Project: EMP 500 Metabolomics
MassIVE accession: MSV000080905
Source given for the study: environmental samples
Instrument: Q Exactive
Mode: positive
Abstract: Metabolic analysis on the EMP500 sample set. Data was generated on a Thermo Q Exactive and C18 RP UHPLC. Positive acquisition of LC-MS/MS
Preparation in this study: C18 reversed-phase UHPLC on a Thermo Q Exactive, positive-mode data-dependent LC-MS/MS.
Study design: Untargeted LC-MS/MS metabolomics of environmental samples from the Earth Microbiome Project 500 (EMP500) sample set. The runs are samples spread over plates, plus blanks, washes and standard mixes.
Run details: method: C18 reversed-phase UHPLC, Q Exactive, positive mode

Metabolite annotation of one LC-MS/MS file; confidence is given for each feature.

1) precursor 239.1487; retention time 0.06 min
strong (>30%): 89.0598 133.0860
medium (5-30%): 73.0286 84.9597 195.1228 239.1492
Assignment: Ion formula C10H23O6+; adduct and structure open. Likely class: Organooxygen compounds. May be an in-source fragment.
Assigned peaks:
- 73.0286 C3H5O2+
- 89.0598 C4H9O2+
- 133.0860 C6H13O3+
- 195.1228 C8H19O5+ (C2H4O lost)
- 239.1492 C10H23O6+ precursor

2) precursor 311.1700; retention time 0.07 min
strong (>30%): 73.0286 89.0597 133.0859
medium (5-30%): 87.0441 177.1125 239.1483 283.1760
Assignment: C13H27O8+; most likely C13H26O8 as [M+H]+. No structure assigned. Likely class: Carboxylic acids and derivatives.
Assigned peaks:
- 73.0286 C3H5O2+
- 87.0441 C4H7O2+
- 89.0597 C4H9O2+
- 133.0859 C6H13O3+
- 177.1125 C8H17O4+
- 239.1483 C10H23O6+ (C3H4O2 lost)
- 283.1760 C12H27O7+ (CO lost)
Possible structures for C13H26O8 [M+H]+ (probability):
- O=COCCOCCOCCOCCOCCOCCO (0.58)
- O=C(O)CCOCCOCCOCCOCCOCCO (0.03)
- not listed (0.39)

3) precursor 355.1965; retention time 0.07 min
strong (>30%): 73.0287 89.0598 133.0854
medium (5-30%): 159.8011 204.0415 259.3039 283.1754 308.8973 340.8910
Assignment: C15H31O9+; most likely C15H30O9 as [M+H]+. No structure assigned. Likely class: Carboxylic acids and derivatives.
Assigned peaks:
- 73.0287 C3H5O2+
- 89.0598 C4H9O2+
- 133.0854 C6H13O3+
- 283.1754 C12H27O7+ (C3H4O2 lost)
Possible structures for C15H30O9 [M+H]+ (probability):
- O=COCCOCCOCCOCCOCCOCCOCCO (in silico) (0.22)
- not listed (0.78)

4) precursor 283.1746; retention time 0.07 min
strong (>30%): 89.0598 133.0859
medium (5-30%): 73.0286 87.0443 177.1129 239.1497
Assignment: Neutral formula C12H26O7 ([M+H]+); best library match Hexaethylene glycol, SMILES OCCOCCOCCOCCOCCOCCO. (Organooxygen compounds).
Assigned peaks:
- 87.0443 C4H7O2+
- 89.0598 C4H9O2+ (piece *CCOCCO)
- 133.0859 C6H13O3+ (piece *CCOCCOCCO)
- 177.1129 C8H17O4+ (piece *CCOCCOCCOCCO)
- 239.1497 C10H23O6+ (C2H4O lost)

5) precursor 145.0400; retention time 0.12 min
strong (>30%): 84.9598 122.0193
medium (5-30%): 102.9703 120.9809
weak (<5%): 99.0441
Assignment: No annotation.

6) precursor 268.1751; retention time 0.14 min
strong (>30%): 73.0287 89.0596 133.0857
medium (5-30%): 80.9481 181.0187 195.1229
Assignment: C11H26NO6+; most likely C11H22O6 as [M+NH4]+. No structure assigned.
Assigned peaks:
- 73.0287 C3H5O2+
- 89.0596 C4H9O2+
- 133.0857 C6H13O3+
- 195.1229 C8H19O5+ (C3H7NO lost)
Possible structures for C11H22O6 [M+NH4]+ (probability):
- CCOCCOCCOCCOCCOC=O (in silico) (0.10)
- 3-[2-[2-[2-(2-hydroxyethoxy)ethoxy]ethoxy]ethoxy]propanal, O=CCCOCCOCCOCCOCCO (0.09)
- 2-[2-[2-[2-(oxiran-2-ylmethoxy)ethoxy]ethoxy]ethoxy]ethanol, OCCOCCOCCOCCOCC1CO1 (0.04)
- not listed (0.77)

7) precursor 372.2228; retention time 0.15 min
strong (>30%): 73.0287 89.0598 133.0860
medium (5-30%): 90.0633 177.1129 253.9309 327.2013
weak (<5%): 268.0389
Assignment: C15H34NO9+; most likely C15H30O9 as [M+NH4]+. No structure assigned. Likely class: Carboxylic acids and derivatives.
Assigned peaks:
- 73.0287 C3H5O2+
- 89.0598 C4H9O2+
- 133.0860 C6H13O3+
- 177.1129 C8H17O4+
- 327.2013 C14H31O8+ (CH3NO lost)
Possible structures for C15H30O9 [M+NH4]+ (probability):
- O=COCCOCCOCCOCCOCCOCCOCCO (in silico) (0.22)
- O=C(O)CCOCCOCCOCCOCCOCCOCCO (0.05)
- not listed (0.73)

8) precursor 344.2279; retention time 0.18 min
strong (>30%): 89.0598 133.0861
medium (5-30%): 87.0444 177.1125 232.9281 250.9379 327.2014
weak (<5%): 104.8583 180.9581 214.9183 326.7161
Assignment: [M+NH4]+ of C14H30O8: heptaethylene glycol, OCCOCCOCCOCCOCCOCCOCCO. Likely class: Organooxygen compounds.
Assigned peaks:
- 87.0444 C4H7O2+
- 89.0598 C4H9O2+ (piece *CCOCCO)
- 133.0861 C6H13O3+ (piece *CCOCCOCCO)
- 177.1125 C8H17O4+ (piece *CCOCCOCCOCCO)
- 327.2014 C14H31O8+ (NH3 lost)
Possible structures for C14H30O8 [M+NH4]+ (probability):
- heptaethylene glycol, OCCOCCOCCOCCOCCOCCOCCO (0.94)
- not listed (0.06)

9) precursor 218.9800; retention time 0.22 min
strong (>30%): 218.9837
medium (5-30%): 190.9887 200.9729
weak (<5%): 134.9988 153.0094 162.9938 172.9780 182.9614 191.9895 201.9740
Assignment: Unknown.

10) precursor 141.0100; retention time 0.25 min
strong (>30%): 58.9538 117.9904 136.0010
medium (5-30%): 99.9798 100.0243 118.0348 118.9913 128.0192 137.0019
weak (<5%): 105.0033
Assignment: Not annotated.

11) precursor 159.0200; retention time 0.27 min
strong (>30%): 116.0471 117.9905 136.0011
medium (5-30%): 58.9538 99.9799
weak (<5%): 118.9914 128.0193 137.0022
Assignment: Not annotated.

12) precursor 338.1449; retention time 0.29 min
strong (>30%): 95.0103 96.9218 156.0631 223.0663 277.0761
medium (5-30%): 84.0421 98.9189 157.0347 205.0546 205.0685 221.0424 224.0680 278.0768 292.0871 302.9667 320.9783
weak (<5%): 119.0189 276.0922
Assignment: Not annotated.

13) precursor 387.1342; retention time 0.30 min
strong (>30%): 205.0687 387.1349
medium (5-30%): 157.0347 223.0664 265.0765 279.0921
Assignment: No confident match or formula.

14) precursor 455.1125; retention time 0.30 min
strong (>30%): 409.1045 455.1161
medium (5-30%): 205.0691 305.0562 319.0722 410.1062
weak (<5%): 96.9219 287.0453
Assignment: Not annotated.

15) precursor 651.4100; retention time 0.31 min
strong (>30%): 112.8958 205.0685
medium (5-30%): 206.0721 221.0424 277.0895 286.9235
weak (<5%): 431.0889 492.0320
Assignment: No annotation.

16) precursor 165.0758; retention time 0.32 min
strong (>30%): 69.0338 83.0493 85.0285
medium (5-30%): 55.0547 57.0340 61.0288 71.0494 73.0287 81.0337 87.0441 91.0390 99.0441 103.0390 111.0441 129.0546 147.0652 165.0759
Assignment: Ion formula C6H13O5+; adduct and structure open. Likely class: Organooxygen compounds.
Assigned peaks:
- 55.0547 C4H7+
- 57.0340 C3H5O+
- 61.0288 C2H5O2+
- 69.0338 C4H5O+ (C2H8O4 lost)
- 71.0494 C4H7O+ (C2H6O4 lost)
- 73.0287 C3H5O2+ (C3H8O3 lost)
- 81.0337 C5H5O+ (CH8O4 lost)
- 83.0493 C5H7O+ (CH6O4 lost)
- 85.0285 C4H5O2+ (C2H8O3 lost)
- 87.0441 C4H7O2+ (C2H6O3 lost)
- 91.0390 C3H7O3+ (C3H6O2 lost)
- 99.0441 C5H7O2+ (CH6O3 lost)
- 103.0390 C4H7O3+ (C2H6O2 lost)
- 111.0441 C6H7O2+ (3 H2O lost)
- 129.0546 C6H9O3+ (2 H2O lost)
- 147.0652 C6H11O4+ (H2O lost)
- 165.0759 C6H13O5+ precursor

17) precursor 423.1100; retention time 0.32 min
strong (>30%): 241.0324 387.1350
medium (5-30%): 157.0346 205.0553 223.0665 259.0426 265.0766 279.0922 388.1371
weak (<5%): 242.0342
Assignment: No annotation.

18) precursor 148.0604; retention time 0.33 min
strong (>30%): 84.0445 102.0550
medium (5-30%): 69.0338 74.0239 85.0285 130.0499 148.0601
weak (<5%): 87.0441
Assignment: [M+H]+, C5H9NO4, NC(CCC(=O)O)C(=O)O, glutamic acid [level 2]. Compound class: Organic acids and derivatives / Carboxylic acids and derivatives.
Assigned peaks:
- 84.0445 C4H6NO+ (CH2O2 + H2O lost)
- 85.0285 C4H5O2+ (CH5NO2 lost)
- 102.0550 C4H8NO2+ (CH2O2 lost)
- 130.0499 C5H8NO3+ (H2O lost)
- 148.0601 C5H10NO4+ precursor

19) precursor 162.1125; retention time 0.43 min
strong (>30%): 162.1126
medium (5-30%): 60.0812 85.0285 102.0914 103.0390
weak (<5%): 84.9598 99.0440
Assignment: Ion formula C7H16NO3+; adduct and structure open.
Assigned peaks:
- 60.0812 C3H10N+
- 85.0285 C4H5O2+ (C3H11NO lost)
- 99.0440 C5H7O2+ (C2H9NO lost)
- 102.0914 C5H12NO+ (C2H4O2 lost)
- 103.0390 C4H7O3+ (C3H9N lost)
- 162.1126 C7H16NO3+ precursor

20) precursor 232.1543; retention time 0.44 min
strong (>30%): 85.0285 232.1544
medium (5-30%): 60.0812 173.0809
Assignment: Lipid: CAR 4:0 (C11H21NO4, [M+H]+).
Assigned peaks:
- 60.0812 C3H10N+
- 85.0285 C4H5O2+
- 173.0809 C8H13O4+ (C3H9N lost)
- 232.1544 C11H22NO4+ precursor

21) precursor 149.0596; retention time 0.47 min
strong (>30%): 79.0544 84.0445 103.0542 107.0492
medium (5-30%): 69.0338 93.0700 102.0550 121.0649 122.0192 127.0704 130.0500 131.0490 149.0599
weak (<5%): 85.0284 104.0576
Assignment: C9H9O2+; most likely C9H8O2 as [M+H]+. No structure assigned.
Assigned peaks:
- 69.0338 C4H5O+ (C5H4O lost)
- 79.0544 C6H7+ (C3H2O2 lost)
- 85.0284 C4H5O2+ (C5H4 lost)
- 93.0700 C7H9+ (C2O2 lost)
- 103.0542 C8H7+ (CH2O2 lost)
- 107.0492 C7H7O+ (C2H2O lost)
- 121.0649 C8H9O+ (CO lost)
- 131.0490 C9H7O+ (H2O lost)
- 149.0599 C9H9O2+ precursor

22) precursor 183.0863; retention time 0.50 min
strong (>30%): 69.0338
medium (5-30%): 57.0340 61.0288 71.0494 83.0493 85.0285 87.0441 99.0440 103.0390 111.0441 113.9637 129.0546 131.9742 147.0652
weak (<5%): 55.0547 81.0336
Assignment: C6H14O6, [M+H]+: Mannitol or an isomer (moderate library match). OCC(O)C(O)C(O)C(O)CO. Belongs to Organic oxygen compounds / Organooxygen compounds.
Assigned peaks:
- 55.0547 C4H7+
- 57.0340 C3H5O+
- 61.0288 C2H5O2+
- 69.0338 C4H5O+
- 71.0494 C4H7O+
- 81.0336 C5H5O+
- 83.0493 C5H7O+
- 85.0285 C4H5O2+ (C2H10O4 lost)
- 87.0441 C4H7O2+ (C2H8O4 lost)
- 99.0440 C5H7O2+ (CH8O4 lost)
- 103.0390 C4H7O3+ (C2H8O3 lost)
- 111.0441 C6H7O2+ (H8O4 lost)
- 129.0546 C6H9O3+ (3 H2O lost)
- 147.0652 C6H11O4+ (2 H2O lost)

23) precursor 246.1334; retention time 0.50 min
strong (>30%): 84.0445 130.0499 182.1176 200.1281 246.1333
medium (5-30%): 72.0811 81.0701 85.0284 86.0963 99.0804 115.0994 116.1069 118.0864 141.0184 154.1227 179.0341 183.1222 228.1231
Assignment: C11H20NO5+; most likely C11H19NO5 as [M+H]+. No structure assigned. Likely class: Carboxylic acids and derivatives.
Assigned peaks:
- 72.0811 C4H10N+
- 81.0701 C6H9+
- 84.0445 C4H6NO+
- 85.0284 C4H5O2+
- 86.0963 C5H12N+
- 99.0804 C6H11O+
- 116.1069 C6H14NO+
- 118.0864 C5H12NO2+
- 130.0499 C5H8NO3+
- 154.1227 C9H16NO+ (C2H4O4 lost)
- 182.1176 C10H16NO2+ (CH2O2 + H2O lost)
- 200.1281 C10H18NO3+ (CH2O2 lost)
- 228.1231 C11H18NO4+ (H2O lost)
- 246.1333 C11H20NO5+ precursor

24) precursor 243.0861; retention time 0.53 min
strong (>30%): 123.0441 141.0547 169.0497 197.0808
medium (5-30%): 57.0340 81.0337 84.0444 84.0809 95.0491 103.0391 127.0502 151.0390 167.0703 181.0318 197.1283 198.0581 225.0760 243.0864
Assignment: C11H15O6+; most likely C11H14O6 as [M+H]+. No structure assigned.
Assigned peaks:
- 57.0340 C3H5O+
- 81.0337 C5H5O+
- 95.0491 C6H7O+
- 103.0391 C4H7O3+
- 123.0441 C7H7O2+
- 141.0547 C7H9O3+
- 151.0390 C8H7O3+ (C3H8O3 lost)
- 167.0703 C9H11O3+ (C2H4O3 lost)
- 169.0497 C8H9O4+ (C3H6O2 lost)
- 197.0808 C10H13O4+ (CH2O2 lost)
- 225.0760 C11H13O5+ (H2O lost)
- 243.0864 C11H15O6+ precursor

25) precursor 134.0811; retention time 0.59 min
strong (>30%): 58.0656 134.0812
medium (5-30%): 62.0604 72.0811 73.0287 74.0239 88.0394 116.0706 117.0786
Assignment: Ion formula C5H12NO3+; adduct and structure open.
Assigned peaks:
- 58.0656 C3H8N+ (C2H4O3 lost)
- 62.0604 C2H8NO+ (C3H4O2 lost)
- 72.0811 C4H10N+ (CH2O3 lost)
- 73.0287 C3H5O2+ (C2H7NO lost)
- 74.0239 C2H4NO2+ (C3H8O lost)
- 88.0394 C3H6NO2+ (C2H6O lost)
- 116.0706 C5H10NO2+ (H2O lost)
- 134.0812 C5H12NO3+ precursor

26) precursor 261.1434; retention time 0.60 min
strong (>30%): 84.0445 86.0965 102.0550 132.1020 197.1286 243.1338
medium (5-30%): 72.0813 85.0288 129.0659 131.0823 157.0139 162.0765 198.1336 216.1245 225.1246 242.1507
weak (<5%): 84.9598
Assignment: Ion formula C11H21N2O5+; adduct and structure open. Likely class: Carboxylic acids and derivatives.
Assigned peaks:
- 72.0813 C4H10N+
- 84.0445 C4H6NO+
- 85.0288 C4H5O2+
- 86.0965 C5H12N+
- 102.0550 C4H8NO2+
- 129.0659 C5H9N2O2+
- 131.0823 C5H11N2O2+
- 132.1020 C6H14NO2+
- 162.0765 C6H12NO4+ (C5H9NO lost)
- 197.1286 C10H17N2O2+ (CH2O2 + H2O lost)
- 225.1246 C11H17N2O3+ (2 H2O lost)
- 243.1338 C11H19N2O4+ (H2O lost)

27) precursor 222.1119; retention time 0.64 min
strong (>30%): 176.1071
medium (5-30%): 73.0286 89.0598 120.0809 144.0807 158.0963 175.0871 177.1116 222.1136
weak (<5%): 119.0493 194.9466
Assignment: C12H16NO3+; most likely C12H15NO3 as [M+H]+. No structure assigned.
Assigned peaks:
- 73.0286 C3H5O2+
- 119.0493 C8H7O+
- 120.0809 C8H10N+
- 144.0807 C10H10N+ (C2H6O3 lost)
- 158.0963 C11H12N+ (CH2O2 + H2O lost)
- 176.1071 C11H14NO+ (CH2O2 lost)
- 222.1136 C12H16NO3+ precursor

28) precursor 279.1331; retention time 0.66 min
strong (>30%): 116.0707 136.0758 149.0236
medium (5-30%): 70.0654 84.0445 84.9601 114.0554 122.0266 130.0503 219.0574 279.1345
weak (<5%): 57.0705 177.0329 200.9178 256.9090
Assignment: Formula C14H18N2O4, ion [M+H]+. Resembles tyrosyl-proline (NC(Cc1ccc(O)cc1)C(=O)N1CCCC1C(=O)O) but not peak for peak; possibly an isomer. Belongs to Carboxylic acids and derivatives.
Assigned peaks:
- 70.0654 C4H8N+
- 114.0554 C5H8NO2+
- 116.0707 C5H10NO2+
- 136.0758 C8H10NO+
- 149.0236 C8H5O3+
- 279.1345 C14H19N2O4+ precursor

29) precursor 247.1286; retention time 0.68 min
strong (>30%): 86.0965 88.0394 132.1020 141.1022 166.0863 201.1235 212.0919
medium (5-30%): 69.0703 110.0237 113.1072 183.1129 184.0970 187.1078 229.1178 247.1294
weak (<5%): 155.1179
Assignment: Putatively aspartylleucine (C10H18N2O5, [M+H]+): CC(C)CC(NC(=O)C(N)CC(=O)O)C(=O)O A positional isomer or stereoisomer could give the same spectrum. Belongs to Carboxylic acids and derivatives.
Assigned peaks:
- 69.0703 C5H9+
- 86.0965 C5H12N+
- 88.0394 C3H6NO2+
- 110.0237 C5H4NO2+
- 113.1072 C6H13N2+
- 132.1020 C6H14NO2+
- 141.1022 C7H13N2O+
- 155.1179 C8H15N2O+ (C2H4O4 lost)
- 166.0863 C9H12NO2+ (CH7NO3 lost)
- 183.1129 C9H15N2O2+ (CH2O2 + H2O lost)
- 184.0970 C9H14NO3+ (CH5NO2 lost)
- 187.1078 C8H15N2O3+ (C2H4O2 lost)
- 201.1235 C9H17N2O3+ (CH2O2 lost)
- 212.0919 C10H14NO4+ (H2O + NH3 lost)
- 229.1178 C10H17N2O4+ (H2O lost)
- 247.1294 C10H19N2O5+ precursor
